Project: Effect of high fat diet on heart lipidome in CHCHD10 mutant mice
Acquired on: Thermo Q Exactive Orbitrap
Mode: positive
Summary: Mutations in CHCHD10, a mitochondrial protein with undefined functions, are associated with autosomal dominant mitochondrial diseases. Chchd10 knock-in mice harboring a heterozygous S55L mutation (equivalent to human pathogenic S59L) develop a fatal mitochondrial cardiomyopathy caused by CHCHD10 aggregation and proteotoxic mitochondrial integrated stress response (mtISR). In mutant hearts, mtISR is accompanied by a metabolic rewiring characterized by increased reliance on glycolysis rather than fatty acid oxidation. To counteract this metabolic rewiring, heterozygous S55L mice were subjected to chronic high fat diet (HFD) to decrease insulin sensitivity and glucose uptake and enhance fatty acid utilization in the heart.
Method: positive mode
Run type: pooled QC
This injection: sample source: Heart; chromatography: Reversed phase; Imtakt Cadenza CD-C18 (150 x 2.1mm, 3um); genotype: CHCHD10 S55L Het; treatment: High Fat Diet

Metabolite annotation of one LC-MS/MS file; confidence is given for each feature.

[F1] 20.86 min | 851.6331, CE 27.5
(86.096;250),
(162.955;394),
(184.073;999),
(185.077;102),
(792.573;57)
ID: Unassigned.

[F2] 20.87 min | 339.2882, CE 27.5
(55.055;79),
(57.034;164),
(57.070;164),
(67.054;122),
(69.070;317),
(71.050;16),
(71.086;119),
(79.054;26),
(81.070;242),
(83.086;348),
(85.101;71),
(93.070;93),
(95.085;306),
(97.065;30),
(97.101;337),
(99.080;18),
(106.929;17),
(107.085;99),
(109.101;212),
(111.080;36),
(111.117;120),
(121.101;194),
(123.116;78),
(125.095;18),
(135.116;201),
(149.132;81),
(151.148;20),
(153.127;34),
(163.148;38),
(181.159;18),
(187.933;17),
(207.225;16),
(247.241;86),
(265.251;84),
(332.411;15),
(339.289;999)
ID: The ion is C21H39O3+. Class: Glycerolipids. May be an in-source fragment. Confidence 1.00.
Annotated peaks: m/z 339.289 precursor; m/z 265.251 C18H33O+ (loss of C3H6O2); m/z 181.159 C12H21O+; m/z 163.148 C12H19+; m/z 153.127 C10H17O+; m/z 151.148 C11H19+; m/z 149.132 C11H17+; m/z 135.116 C10H15+; m/z 125.095 C8H13O+; m/z 123.116 C9H15+; m/z 121.101 C9H13+; m/z 111.117 C8H15+; m/z 111.080 C7H11O+; m/z 109.101 C8H13+; m/z 107.085 C8H11+; m/z 99.080 C6H11O+; m/z 97.101 C7H13+; m/z 97.065 C6H9O+; m/z 95.085 C7H11+; m/z 93.070 C7H9+; m/z 85.101 C6H13+; m/z 83.086 C6H11+; m/z 81.070 C6H9+; m/z 79.054 C6H7+; m/z 71.086 C5H11+; m/z 71.050 C4H7O+; m/z 69.070 C5H9+; m/z 67.054 C5H7+; m/z 57.070 C4H9+; m/z 57.034 C3H5O+; m/z 55.055 C4H7+

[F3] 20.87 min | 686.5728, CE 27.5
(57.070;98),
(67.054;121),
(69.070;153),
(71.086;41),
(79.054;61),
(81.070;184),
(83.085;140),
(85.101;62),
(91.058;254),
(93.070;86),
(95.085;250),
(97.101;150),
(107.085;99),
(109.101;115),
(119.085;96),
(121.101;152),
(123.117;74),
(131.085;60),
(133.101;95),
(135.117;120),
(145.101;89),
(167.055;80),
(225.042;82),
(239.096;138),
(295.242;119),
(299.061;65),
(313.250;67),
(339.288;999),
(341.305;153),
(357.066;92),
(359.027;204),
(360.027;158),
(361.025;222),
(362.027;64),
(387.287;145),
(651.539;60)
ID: Best ion formula, uncertain: C43H76NO5+.
Annotated peaks: m/z 341.305 C21H41O3+; m/z 339.288 C21H39O3+; m/z 295.242 C22H31+; m/z 145.101 C11H13+; m/z 135.117 C10H15+; m/z 133.101 C10H13+; m/z 131.085 C10H11+; m/z 123.117 C9H15+; m/z 121.101 C9H13+; m/z 119.085 C9H11+; m/z 109.101 C8H13+; m/z 107.085 C8H11+; m/z 97.101 C7H13+; m/z 95.085 C7H11+; m/z 93.070 C7H9+; m/z 85.101 C6H13+; m/z 83.085 C6H11+; m/z 81.070 C6H9+; m/z 79.054 C6H7+; m/z 71.086 C5H11+; m/z 69.070 C5H9+; m/z 67.054 C5H7+; m/z 57.070 C4H9+

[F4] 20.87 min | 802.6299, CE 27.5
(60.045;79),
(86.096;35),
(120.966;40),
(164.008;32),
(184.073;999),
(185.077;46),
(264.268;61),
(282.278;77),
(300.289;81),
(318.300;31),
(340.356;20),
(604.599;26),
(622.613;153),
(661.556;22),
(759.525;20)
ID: C45H89NO8P+; most likely C45H88NO8P as [M+H]+. No structure assigned. Class: Glycerophospholipids. Confidence 0.94.
Annotated peaks: m/z 622.613 C40H80NO3+; m/z 300.289 C18H38NO2+; m/z 282.278 C18H36NO+; m/z 264.268 C18H34N+; m/z 60.045 C2H6NO+

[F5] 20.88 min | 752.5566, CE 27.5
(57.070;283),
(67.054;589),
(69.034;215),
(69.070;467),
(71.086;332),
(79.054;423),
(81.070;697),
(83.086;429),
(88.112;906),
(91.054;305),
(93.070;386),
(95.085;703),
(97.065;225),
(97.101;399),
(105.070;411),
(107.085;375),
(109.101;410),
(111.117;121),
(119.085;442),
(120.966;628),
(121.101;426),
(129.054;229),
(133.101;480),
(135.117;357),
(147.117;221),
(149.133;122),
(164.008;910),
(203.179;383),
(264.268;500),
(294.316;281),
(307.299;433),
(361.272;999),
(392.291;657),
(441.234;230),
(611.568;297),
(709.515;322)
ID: [M+Na]+ of PE O-36:2, C41H80NO7P. This ion alone may not settle the call. Confidence 0.90.
Annotated peaks: m/z 709.515 C39H75NaO7P+ (loss of C2H5N); m/z 361.272 C23H37O3+; m/z 307.299 C21H39O+; m/z 294.316 C20H40N+; m/z 264.268 C18H34N+; m/z 203.179 C15H23+; m/z 164.008 C2H8NNaO4P+; m/z 149.133 C11H17+; m/z 147.117 C11H15+; m/z 135.117 C10H15+; m/z 133.101 C10H13+; m/z 129.054 C6H9O3+; m/z 121.101 C9H13+; m/z 119.085 C9H11+; m/z 111.117 C8H15+; m/z 109.101 C8H13+; m/z 107.085 C8H11+; m/z 105.070 C8H9+; m/z 97.101 C7H13+; m/z 97.065 C6H9O+; m/z 95.085 C7H11+; m/z 93.070 C7H9+; m/z 91.054 C7H7+; m/z 88.112 C5H14N+; m/z 83.086 C6H11+; m/z 81.070 C6H9+; m/z 79.054 C6H7+; m/z 71.086 C5H11+; m/z 69.070 C5H9+; m/z 69.034 C4H5O+; m/z 67.054 C5H7+; m/z 57.070 C4H9+

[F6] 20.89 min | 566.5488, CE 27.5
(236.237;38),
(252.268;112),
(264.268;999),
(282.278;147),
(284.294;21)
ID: Level 3: Cer 18:1;O2/18:0 | C36H71NO3 | [M+H]+.
Annotated peaks: m/z 282.278 C18H36NO+; m/z 264.268 C18H34N+; m/z 252.268 C17H34N+

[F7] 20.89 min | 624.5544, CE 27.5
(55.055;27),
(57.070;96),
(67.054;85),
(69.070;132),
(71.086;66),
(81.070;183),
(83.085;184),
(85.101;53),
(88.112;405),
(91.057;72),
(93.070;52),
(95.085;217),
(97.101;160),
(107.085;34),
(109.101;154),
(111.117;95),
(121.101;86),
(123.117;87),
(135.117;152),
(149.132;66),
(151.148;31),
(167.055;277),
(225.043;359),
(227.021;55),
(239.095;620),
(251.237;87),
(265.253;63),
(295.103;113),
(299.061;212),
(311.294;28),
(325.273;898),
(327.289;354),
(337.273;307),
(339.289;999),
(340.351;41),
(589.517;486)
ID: The ion is C38H74NO5+. Class: Glycerolipids. Confidence 0.99.
Annotated peaks: m/z 589.517 C38H69O4+ (loss of H2O + NH3); m/z 339.289 C21H39O3+; m/z 337.273 C21H37O3+; m/z 327.289 C20H39O3+; m/z 325.273 C20H37O3+; m/z 265.253 C18H33O+; m/z 251.237 C17H31O+; m/z 149.132 C11H17+; m/z 135.117 C10H15+; m/z 123.117 C9H15+; m/z 121.101 C9H13+; m/z 111.117 C8H15+; m/z 109.101 C8H13+; m/z 97.101 C7H13+; m/z 95.085 C7H11+; m/z 93.070 C7H9+; m/z 85.101 C6H13+; m/z 83.085 C6H11+; m/z 81.070 C6H9+; m/z 71.086 C5H11+; m/z 69.070 C5H9+; m/z 67.054 C5H7+; m/z 57.070 C4H9+

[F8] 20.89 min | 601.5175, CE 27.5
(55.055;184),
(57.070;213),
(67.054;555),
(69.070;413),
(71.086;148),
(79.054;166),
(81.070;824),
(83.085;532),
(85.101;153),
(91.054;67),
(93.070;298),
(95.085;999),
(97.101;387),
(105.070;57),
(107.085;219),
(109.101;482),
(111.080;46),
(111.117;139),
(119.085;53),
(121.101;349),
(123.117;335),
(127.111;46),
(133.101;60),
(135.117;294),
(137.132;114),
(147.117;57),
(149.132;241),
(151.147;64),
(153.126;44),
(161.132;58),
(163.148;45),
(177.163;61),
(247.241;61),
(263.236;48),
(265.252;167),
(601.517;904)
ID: The ion is C39H69O4+. Class: Glycerolipids. Confidence 0.99.
Annotated peaks: m/z 601.517 precursor; m/z 265.252 C18H33O+; m/z 263.236 C18H31O+; m/z 247.241 C18H31+; m/z 177.163 C13H21+; m/z 163.148 C12H19+; m/z 161.132 C12H17+; m/z 153.126 C10H17O+; m/z 151.147 C11H19+; m/z 149.132 C11H17+; m/z 147.117 C11H15+; m/z 137.132 C10H17+; m/z 135.117 C10H15+; m/z 133.101 C10H13+; m/z 127.111 C8H15O+; m/z 123.117 C9H15+; m/z 121.101 C9H13+; m/z 119.085 C9H11+; m/z 111.117 C8H15+; m/z 111.080 C7H11O+; m/z 109.101 C8H13+; m/z 107.085 C8H11+; m/z 105.070 C8H9+; m/z 97.101 C7H13+; m/z 95.085 C7H11+; m/z 93.070 C7H9+; m/z 91.054 C7H7+; m/z 85.101 C6H13+; m/z 83.085 C6H11+; m/z 81.070 C6H9+; m/z 79.054 C6H7+; m/z 71.086 C5H11+; m/z 69.070 C5H9+; m/z 67.054 C5H7+; m/z 57.070 C4H9+; m/z 55.055 C4H7+

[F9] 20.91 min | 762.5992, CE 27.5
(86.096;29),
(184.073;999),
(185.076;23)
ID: phosphatidylcholine; PC 34:0; C42H84NO8P; [M+H]+. Sum composition; the individual chains are not resolved.

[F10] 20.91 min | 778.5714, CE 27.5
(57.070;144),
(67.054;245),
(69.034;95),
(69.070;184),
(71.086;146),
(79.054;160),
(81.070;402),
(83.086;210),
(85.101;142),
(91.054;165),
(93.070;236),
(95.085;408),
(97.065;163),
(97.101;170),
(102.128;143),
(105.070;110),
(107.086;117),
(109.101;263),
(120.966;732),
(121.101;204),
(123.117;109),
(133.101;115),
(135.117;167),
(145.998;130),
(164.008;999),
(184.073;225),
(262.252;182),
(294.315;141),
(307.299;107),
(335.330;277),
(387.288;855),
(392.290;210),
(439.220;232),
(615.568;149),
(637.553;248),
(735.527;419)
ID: The ion is C43H82NNaO7P+. Class: Glycerophospholipids. This ion alone may not settle the call. Confidence 0.96.
Annotated peaks: m/z 735.527 C41H77NaO7P+ (loss of C2H5N); m/z 615.568 C39H76NaO3+; m/z 439.220 C21H37NaO6P+; m/z 387.288 C25H39O3+; m/z 335.330 C23H43O+; m/z 307.299 C21H39O+; m/z 294.315 C20H40N+; m/z 262.252 C18H32N+; m/z 164.008 C2H8NNaO4P+; m/z 145.998 C2H6NNaO3P+; m/z 135.117 C10H15+; m/z 133.101 C10H13+; m/z 123.117 C9H15+; m/z 121.101 C9H13+; m/z 109.101 C8H13+; m/z 107.086 C8H11+; m/z 105.070 C8H9+; m/z 102.128 C6H16N+; m/z 97.101 C7H13+; m/z 97.065 C6H9O+; m/z 95.085 C7H11+; m/z 93.070 C7H9+; m/z 91.054 C7H7+; m/z 85.101 C6H13+; m/z 83.086 C6H11+; m/z 81.070 C6H9+; m/z 79.054 C6H7+; m/z 71.086 C5H11+; m/z 69.070 C5H9+; m/z 69.034 C4H5O+; m/z 67.054 C5H7+; m/z 57.070 C4H9+

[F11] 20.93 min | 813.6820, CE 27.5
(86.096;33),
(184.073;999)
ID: C47H94N2O6P+; most likely C47H93N2O6P as [M+H]+. No structure assigned. Class: Sphingolipids. Confidence 0.99.

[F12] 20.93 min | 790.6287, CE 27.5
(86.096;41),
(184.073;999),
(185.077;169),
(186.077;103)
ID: The ion is C44H89NO8P+. Class: Glycerophospholipids. Confidence 1.00.
Annotated peaks: m/z 86.096 C5H12N+

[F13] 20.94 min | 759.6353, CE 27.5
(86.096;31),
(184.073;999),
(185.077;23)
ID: [M+H]+ of SM 38:1;O2, C43H87N2O6P (rule-based lipid annotation). Sum composition; the individual chains are not resolved.

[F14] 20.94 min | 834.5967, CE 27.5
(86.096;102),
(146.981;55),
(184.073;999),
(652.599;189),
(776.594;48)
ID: [M+H]+ of PC 40:6, C48H84NO8P. Confidence 0.94.
Annotated peaks: m/z 776.594 C46H83NO6P+ (loss of C2H2O2); m/z 86.096 C5H12N+

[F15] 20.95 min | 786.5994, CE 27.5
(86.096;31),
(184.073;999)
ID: The ion is C44H85NO8P+. Class: Glycerophospholipids. Confidence 1.00.

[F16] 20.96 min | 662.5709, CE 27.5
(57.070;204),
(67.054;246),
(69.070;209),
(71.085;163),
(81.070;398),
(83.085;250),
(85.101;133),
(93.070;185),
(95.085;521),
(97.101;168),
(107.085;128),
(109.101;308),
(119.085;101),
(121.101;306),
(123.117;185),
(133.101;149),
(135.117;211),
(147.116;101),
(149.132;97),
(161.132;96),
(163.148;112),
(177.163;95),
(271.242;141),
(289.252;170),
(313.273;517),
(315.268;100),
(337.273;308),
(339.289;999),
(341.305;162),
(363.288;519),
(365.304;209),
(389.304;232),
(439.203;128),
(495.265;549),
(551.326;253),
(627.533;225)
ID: Fragments are those of a diacylglycerol. Mass fits DG 38:4, C41H72O5, as [M+NH4]+. Only the total of carbons and double bonds is known.
Annotated peaks: m/z 627.533 C41H71O4+ (loss of H2O + NH3); m/z 389.304 C25H41O3+; m/z 365.304 C23H41O3+; m/z 363.288 C23H39O3+; m/z 341.305 C21H41O3+; m/z 339.289 C21H39O3+; m/z 337.273 C21H37O3+; m/z 315.268 C22H35O+; m/z 313.273 C19H37O3+; m/z 289.252 C20H33O+; m/z 271.242 C20H31+; m/z 177.163 C13H21+; m/z 163.148 C12H19+; m/z 161.132 C12H17+; m/z 149.132 C11H17+; m/z 147.116 C11H15+; m/z 135.117 C10H15+; m/z 133.101 C10H13+; m/z 123.117 C9H15+; m/z 121.101 C9H13+; m/z 119.085 C9H11+; m/z 109.101 C8H13+; m/z 107.085 C8H11+; m/z 97.101 C7H13+; m/z 95.085 C7H11+; m/z 93.070 C7H9+; m/z 85.101 C6H13+; m/z 83.085 C6H11+; m/z 81.070 C6H9+; m/z 71.085 C5H11+; m/z 69.070 C5H9+; m/z 67.054 C5H7+; m/z 57.070 C4H9+

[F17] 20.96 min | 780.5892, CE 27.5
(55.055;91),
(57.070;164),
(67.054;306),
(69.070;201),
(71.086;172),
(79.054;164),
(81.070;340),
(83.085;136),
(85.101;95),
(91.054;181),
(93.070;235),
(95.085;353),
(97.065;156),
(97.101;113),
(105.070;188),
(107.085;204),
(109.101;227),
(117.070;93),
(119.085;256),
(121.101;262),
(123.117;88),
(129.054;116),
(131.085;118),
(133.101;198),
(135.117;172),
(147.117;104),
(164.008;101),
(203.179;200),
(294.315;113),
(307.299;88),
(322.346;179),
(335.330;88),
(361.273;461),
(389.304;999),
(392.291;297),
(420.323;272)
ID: The ion is C45H83NO7P+. Class: Glycerophospholipids. Confidence 1.00.
Annotated peaks: m/z 420.323 C22H47NO4P+; m/z 392.291 C20H43NO4P+; m/z 389.304 C25H41O3+; m/z 361.273 C23H37O3+; m/z 335.330 C23H43O+; m/z 322.346 C22H44N+; m/z 307.299 C21H39O+; m/z 294.315 C20H40N+; m/z 203.179 C15H23+; m/z 147.117 C11H15+; m/z 135.117 C10H15+; m/z 133.101 C10H13+; m/z 131.085 C10H11+; m/z 129.054 C6H9O3+; m/z 123.117 C9H15+; m/z 121.101 C9H13+; m/z 119.085 C9H11+; m/z 117.070 C9H9+; m/z 109.101 C8H13+; m/z 107.085 C8H11+; m/z 105.070 C8H9+; m/z 97.101 C7H13+; m/z 97.065 C6H9O+; m/z 95.085 C7H11+; m/z 93.070 C7H9+; m/z 91.054 C7H7+; m/z 85.101 C6H13+; m/z 83.085 C6H11+; m/z 81.070 C6H9+; m/z 79.054 C6H7+; m/z 71.086 C5H11+; m/z 69.070 C5H9+; m/z 67.054 C5H7+; m/z 57.070 C4H9+; m/z 55.055 C4H7+

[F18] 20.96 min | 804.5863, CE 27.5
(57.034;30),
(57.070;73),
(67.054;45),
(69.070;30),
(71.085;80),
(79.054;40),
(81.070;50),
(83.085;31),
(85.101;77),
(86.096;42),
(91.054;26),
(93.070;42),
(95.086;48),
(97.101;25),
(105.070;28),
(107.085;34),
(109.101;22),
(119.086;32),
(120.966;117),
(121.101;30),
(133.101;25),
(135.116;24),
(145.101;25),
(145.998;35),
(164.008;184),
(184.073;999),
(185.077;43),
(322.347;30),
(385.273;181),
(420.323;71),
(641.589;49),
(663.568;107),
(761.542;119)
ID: The ion is C47H83NO7P+. Class: Glycerophospholipids. Confidence 0.98.
Annotated peaks: m/z 420.323 C22H47NO4P+; m/z 385.273 C25H37O3+; m/z 95.086 C7H11+; m/z 93.070 C7H9+; m/z 86.096 C5H12N+; m/z 85.101 C6H13+; m/z 81.070 C6H9+; m/z 79.054 C6H7+; m/z 71.085 C5H11+; m/z 67.054 C5H7+; m/z 57.070 C4H9+
